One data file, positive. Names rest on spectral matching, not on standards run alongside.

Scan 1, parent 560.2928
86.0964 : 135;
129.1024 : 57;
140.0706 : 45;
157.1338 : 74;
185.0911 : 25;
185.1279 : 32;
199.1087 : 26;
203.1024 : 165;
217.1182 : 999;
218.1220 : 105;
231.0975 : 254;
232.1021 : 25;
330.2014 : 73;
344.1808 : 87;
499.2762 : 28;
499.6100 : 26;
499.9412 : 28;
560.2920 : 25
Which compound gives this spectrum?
C24H42N5O10+; most likely C24H41N5O10 as [M+H]+. No structure assigned. Class: Polypeptides. (p = 0.96). Retention 2.3 min.
Possible structures for C24H41N5O10 [M+H]+ (probability): 12% CCC(C)C(NC(=O)C(CCC(=O)O)NC(=O)C(N)C(C)O)C(=O)N1CCCC1C(=O)NC(C(=O)O)C(C)O (in silico); 7% CC(C)CC(NC(=O)C(CCC(=O)O)NC(=O)C(N)C(C)O)C(=O)N1CCCC1C(=O)NC(C(=O)O)C(C)O (in silico); 81% other
Peaks: 86.0964 = C5H12N+; 129.1024 = C6H13N2O+; 140.0706 = C7H10NO2+; 157.1338 = C8H17N2O+; 203.1024 = C8H15N2O4+; 217.1182 = C9H17N2O4+; 231.0975 = C9H15N2O5+; 330.2014 = C15H28N3O5+; 344.1808 = C15H26N3O6+; 560.2920 = C24H42N5O10+ precursor

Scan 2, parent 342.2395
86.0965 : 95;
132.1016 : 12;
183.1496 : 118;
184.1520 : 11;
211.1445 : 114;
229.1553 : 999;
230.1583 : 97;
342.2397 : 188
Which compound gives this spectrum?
Putatively diprotin A (C17H31N3O4, [M+H]+): CCC(C)C(N)C(=O)N1CCCC1C(=O)NC(C(=O)O)C(C)CC A positional isomer or stereoisomer could give the same spectrum. Retention 2.4 min.
Peaks: 86.0965 = C5H12N+; 132.1016 = C6H14NO2+; 183.1496 = C10H19N2O+ (C7H13NO3 lost); 211.1445 = C11H19N2O2+ (C6H13NO2 lost); 229.1553 = C11H21N2O3+ (C6H11NO lost); 342.2397 = C17H32N3O4+ precursor

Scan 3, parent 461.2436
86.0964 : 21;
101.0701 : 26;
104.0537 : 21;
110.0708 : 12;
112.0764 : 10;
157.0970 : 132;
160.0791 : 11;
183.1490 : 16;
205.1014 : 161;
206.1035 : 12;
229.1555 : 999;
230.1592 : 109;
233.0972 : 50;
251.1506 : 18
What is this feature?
Composition C20H37N4O6S+; not identified further. Class: Carboxylic acids and derivatives. (p = 1.00). Retention 2.4 min.
Peaks: 157.0970 = C7H13N2O2+; 229.1555 = C11H21N2O3+

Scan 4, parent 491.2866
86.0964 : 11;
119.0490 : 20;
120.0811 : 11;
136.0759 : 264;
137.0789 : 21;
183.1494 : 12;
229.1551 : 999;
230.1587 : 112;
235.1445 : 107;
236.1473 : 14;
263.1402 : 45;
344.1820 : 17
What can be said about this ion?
Composition C25H39N4O6+; not identified further. (p = 0.99). Retention 2.5 min.
Peaks: 136.0759 = C8H10NO+; 229.1551 = C11H21N2O3+; 235.1445 = C13H19N2O2+

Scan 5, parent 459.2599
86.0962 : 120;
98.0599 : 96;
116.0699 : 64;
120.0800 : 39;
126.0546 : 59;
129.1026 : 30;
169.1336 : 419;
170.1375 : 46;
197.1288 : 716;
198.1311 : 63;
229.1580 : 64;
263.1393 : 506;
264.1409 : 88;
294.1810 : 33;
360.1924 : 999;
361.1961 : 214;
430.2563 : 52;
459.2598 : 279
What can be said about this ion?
C24H35N4O5+; most likely C24H34N4O5 as [M+H]+. No structure assigned. (p = 0.98). Retention 2.6 min.
Possible structures for C24H34N4O5 [M+H]+ (probability): 23% CC(C)C(N)C(=O)N1CCCC1C(=O)N1CCCC1C(=O)NC(Cc1ccccc1)C(=O)O (in silico); 77% other
Peaks: 86.0962 = C5H12N+; 98.0599 = C5H8NO+; 116.0699 = C5H10NO2+; 126.0546 = C6H8NO2+; 169.1336 = C9H17N2O+; 197.1288 = C10H17N2O2+; 229.1580 = C16H21O+; 263.1393 = C14H19N2O3+ (C10H16N2O2 lost); 360.1924 = C19H26N3O4+ (C5H9NO lost); 459.2598 = C24H35N4O5+ precursor

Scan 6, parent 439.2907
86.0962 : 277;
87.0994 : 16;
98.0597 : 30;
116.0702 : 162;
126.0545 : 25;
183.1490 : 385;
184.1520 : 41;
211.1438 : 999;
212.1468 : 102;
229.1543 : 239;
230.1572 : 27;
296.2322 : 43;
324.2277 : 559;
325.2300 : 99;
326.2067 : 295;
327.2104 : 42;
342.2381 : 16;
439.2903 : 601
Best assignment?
C22H39N4O5+; most likely C22H38N4O5 as [M+H]+. No structure assigned. (p = 0.99). Retention 2.6 min.
Possible structures for C22H38N4O5 [M+H]+ (probability): 7% CC(C)CC(N)C(=O)N1CCCC1C(=O)NC(CC(C)C)C(=O)N1CCCC1C(=O)O (in silico); 4% CCC(C)C(N)C(=O)N1CCCC1C(=O)NC(CC(C)C)C(=O)N1CCCC1C(=O)O (in silico); 3% CCC(C)C(NC(=O)C1CCCN1C(=O)C(N)CC(C)C)C(=O)N1CCCC1C(=O)O (in silico); 86% other
Peaks: 86.0962 = C5H12N+; 116.0702 = C5H10NO2+; 183.1490 = C10H19N2O+; 211.1438 = C11H19N2O2+; 229.1543 = C11H21N2O3+; 296.2322 = C16H30N3O2+ (C6H9NO3 lost); 324.2277 = C17H30N3O3+ (C5H9NO2 lost); 326.2067 = C16H28N3O4+ (C6H11NO lost); 439.2903 = C22H39N4O5+ precursor

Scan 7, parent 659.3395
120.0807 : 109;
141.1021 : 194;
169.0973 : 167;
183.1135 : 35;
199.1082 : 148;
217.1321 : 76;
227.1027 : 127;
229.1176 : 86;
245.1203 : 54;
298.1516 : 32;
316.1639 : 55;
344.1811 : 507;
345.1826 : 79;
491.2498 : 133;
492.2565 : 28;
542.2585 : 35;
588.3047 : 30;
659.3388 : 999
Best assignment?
C32H47N6O9+; most likely C32H46N6O9 as [M+H]+. No structure assigned. (p = 0.98). Retention 2.6 min.
Possible structures for C32H46N6O9 [M+H]+ (probability): 23% CC(N)C(=O)N1CCCC1C(=O)NC(Cc1ccccc1)C(=O)N1CCCC1C(=O)NC(CCC(=O)O)C(=O)NC(C(=O)O)C(C)C (in silico); 77% other
Peaks: 141.1021 = C7H13N2O+; 169.0973 = C8H13N2O2+; 183.1135 = C9H15N2O2+; 199.1082 = C9H15N2O3+; 217.1321 = C13H17N2O+; 316.1639 = C17H22N3O3+; 344.1811 = C15H26N3O6+; 542.2585 = C27H36N5O7+ (C5H11NO2 lost); 659.3388 = C32H47N6O9+ precursor

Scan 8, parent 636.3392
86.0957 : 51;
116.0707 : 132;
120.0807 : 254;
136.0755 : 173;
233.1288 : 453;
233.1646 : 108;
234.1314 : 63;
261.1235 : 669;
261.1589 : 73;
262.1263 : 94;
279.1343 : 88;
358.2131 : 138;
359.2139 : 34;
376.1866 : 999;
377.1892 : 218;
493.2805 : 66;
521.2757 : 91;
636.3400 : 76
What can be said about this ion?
C34H46N5O7+; most likely C34H45N5O7 as [M+H]+. No structure assigned. (p = 0.98). Retention 2.7 min.
Possible structures for C34H45N5O7 [M+H]+ (probability): 6% CC(C)CC(NC(=O)C(N)Cc1ccccc1)C(=O)N1CCCC1C(=O)NC(Cc1ccc(O)cc1)C(=O)N1CCCC1C(=O)O (in silico); 5% CCC(C)C(NC(=O)C(N)Cc1ccccc1)C(=O)N1CCCC1C(=O)NC(Cc1ccc(O)cc1)C(=O)N1CCCC1C(=O)O (in silico); 89% other
Peaks: 86.0957 = C5H12N+; 116.0707 = C5H10NO2+; 136.0755 = C8H10NO+; 233.1288 = C13H17N2O2+; 233.1646 = C14H21N2O+; 261.1235 = C14H17N2O3+; 261.1589 = C15H21N2O2+; 279.1343 = C14H19N2O4+; 521.2757 = C29H37N4O5+ (C5H9NO2 lost); 636.3400 = C34H46N5O7+ precursor

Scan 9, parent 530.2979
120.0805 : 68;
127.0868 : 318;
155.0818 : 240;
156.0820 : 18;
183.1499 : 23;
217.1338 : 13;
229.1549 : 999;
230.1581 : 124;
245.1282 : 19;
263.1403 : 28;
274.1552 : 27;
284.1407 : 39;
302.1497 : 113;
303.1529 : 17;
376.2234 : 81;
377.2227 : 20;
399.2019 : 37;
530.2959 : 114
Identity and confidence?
C27H40N5O6+; most likely C27H39N5O6 as [M+H]+. No structure assigned. (p = 0.99). Retention 2.7 min.
Possible structures for C27H39N5O6 [M+H]+ (probability): 49% CCC(C)C(NC(=O)C1CCCN1C(=O)C(Cc1ccccc1)NC(=O)C1CCCN1C(=O)CN)C(=O)O; 21% CC(C)CC(NC(=O)C1CCCN1C(=O)C(Cc1ccccc1)NC(=O)C1CCCN1C(=O)CN)C(=O)O; 30% other
Peaks: 127.0868 = C6H11N2O+; 155.0818 = C7H11N2O2+; 229.1549 = C11H21N2O3+; 302.1497 = C16H20N3O3+; 530.2959 = C27H40N5O6+ precursor

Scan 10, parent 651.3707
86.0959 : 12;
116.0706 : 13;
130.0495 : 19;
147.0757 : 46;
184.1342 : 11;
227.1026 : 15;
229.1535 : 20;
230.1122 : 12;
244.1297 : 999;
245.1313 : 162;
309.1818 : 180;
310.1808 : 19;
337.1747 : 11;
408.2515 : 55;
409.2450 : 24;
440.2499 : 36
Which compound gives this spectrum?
C31H51N6O9+; most likely C31H50N6O9 as [M+H]+. No structure assigned. (p = 0.93). Retention 3.1 min.
Peaks: 147.0757 = C5H11N2O3+; 408.2515 = C26H34NO3+

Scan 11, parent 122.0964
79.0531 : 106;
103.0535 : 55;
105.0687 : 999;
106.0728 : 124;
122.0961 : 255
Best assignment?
Composition C8H12N+; not identified further. (p = 1.00). Retention 3.1 min.
Peaks: 79.0531 = C6H7+ (C2H5N lost); 105.0687 = C8H9+ (NH3 lost); 122.0961 = C8H12N+ precursor

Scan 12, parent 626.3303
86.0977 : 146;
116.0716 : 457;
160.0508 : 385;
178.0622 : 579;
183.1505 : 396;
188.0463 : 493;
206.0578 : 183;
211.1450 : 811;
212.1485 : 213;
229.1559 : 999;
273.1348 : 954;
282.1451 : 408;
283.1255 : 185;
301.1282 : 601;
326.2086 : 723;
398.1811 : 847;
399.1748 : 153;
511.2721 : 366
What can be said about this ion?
C31H44N7O7+; most likely C31H43N7O7 as [M+H]+. No structure assigned. (p = 0.92). Retention 3.2 min.
Peaks: 160.0508 = C8H6N3O+; 178.0622 = C10H10O3+•; 211.1450 = C11H19N2O2+; 229.1559 = C14H19N3+•; 273.1348 = C14H17N4O2+; 283.1255 = C8H19N4O7+; 398.1811 = C20H24N5O4+; 399.1748 = C19H23N6O4+; 511.2721 = C22H37N7O7+•

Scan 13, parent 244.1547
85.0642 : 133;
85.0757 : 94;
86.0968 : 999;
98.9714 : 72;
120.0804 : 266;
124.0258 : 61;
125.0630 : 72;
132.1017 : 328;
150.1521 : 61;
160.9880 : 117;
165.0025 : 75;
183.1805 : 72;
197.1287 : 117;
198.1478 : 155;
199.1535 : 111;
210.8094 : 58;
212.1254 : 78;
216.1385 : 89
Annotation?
Composition C12H22NO4+; not identified further. (p = 0.98). Retention 3.4 min.
Peaks: 85.0642 = C5H9O+ (C7H13NO3 lost); 86.0968 = C5H12N+ (C7H10O4 lost); 132.1017 = C6H14NO2+ (C6H8O2 lost); 198.1478 = C11H20NO2+ (CH2O2 lost)

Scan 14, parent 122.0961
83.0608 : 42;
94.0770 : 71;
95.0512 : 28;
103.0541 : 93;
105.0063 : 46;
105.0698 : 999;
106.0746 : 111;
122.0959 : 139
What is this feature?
Composition C8H12N+; not identified further. (p = 1.00). Retention 4.5 min.
Peaks: 105.0698 = C8H9+ (NH3 lost); 122.0959 = C8H12N+ precursor

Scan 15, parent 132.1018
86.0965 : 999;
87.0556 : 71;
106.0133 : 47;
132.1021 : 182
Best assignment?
C6H14NO2+; most likely C6H13NO2 as [M+H]+. No structure assigned. Class: Carboxylic acids and derivatives. (p = 0.95). Retention 5.2 min.
Possible structures for C6H13NO2 [M+H]+ (probability): 30% Isoleucine, CCC(C)C(N)C(=O)O; 5% Leucine, CC(C)CC(N)C(=O)O; 65% other
Peaks: 86.0965 = C5H12N+ (CH2O2 lost); 132.1021 = C6H14NO2+ precursor

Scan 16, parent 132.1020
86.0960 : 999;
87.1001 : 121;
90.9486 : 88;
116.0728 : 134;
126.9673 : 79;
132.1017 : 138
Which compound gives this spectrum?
C6H14NO2+; most likely C6H13NO2 as [M+H]+. No structure assigned. (p = 0.96). Retention 5.8 min.
Possible structures for C6H13NO2 [M+H]+ (probability): 16% Leucine, CC(C)CC(N)C(=O)O; 3% Isoleucine, CCC(C)C(N)C(=O)O; 81% other
Peaks: 86.0960 = C5H12N+ (CH2O2 lost); 132.1017 = C6H14NO2+ precursor

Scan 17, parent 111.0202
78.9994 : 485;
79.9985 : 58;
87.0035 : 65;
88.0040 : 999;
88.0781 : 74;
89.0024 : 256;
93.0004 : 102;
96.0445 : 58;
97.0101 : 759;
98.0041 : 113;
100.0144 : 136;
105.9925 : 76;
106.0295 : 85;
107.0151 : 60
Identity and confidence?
Unassigned. Retention 7.1 min.

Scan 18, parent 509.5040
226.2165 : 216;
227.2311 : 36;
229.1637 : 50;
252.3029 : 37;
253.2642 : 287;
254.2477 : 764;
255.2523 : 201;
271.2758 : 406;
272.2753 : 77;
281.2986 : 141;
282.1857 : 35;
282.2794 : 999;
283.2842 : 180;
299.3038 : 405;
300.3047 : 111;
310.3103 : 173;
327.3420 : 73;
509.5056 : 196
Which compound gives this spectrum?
C32H65N2O2+; most likely C32H64N2O2 as [M+H]+. No structure assigned. (p = 0.93). Retention 9.3 min.
Possible structures for C32H64N2O2 [M+H]+ (probability): 50% N-[2-(tetradecanoylamino)ethyl]hexadecanamide, CCCCCCCCCCCCCCCC(=O)NCCNC(=O)CCCCCCCCCCCCC; 50% other
Peaks: 226.2165 = C14H28NO+; 253.2642 = C16H33N2+; 254.2477 = C16H32NO+; 282.2794 = C18H36NO+; 299.3038 = C18H39N2O+; 310.3103 = C20H40NO+ (C12H25NO lost); 509.5056 = C32H65N2O2+ precursor

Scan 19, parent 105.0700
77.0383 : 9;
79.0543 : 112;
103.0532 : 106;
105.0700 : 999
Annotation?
Composition C8H9+; not identified further. (p = 0.99). Retention 9.8 min.
Peaks: 77.0383 = C6H5+ (C2H4 lost); 79.0543 = C6H7+ (C2H2 lost); 105.0700 = C8H9+ precursor

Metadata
Source given for the study: Homo sapiens
Acquired on: maXis
Preparation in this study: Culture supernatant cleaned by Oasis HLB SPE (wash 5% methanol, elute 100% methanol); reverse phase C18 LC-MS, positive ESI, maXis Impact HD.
Extract: SPE, 100% methanol elution
Method: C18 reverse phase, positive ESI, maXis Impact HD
Material: culture supernatant
Medium: brain heart infusion broth
Setting: aerobic
Data set: HMP cultures full set
Keywords: bacteria, cultures, gut
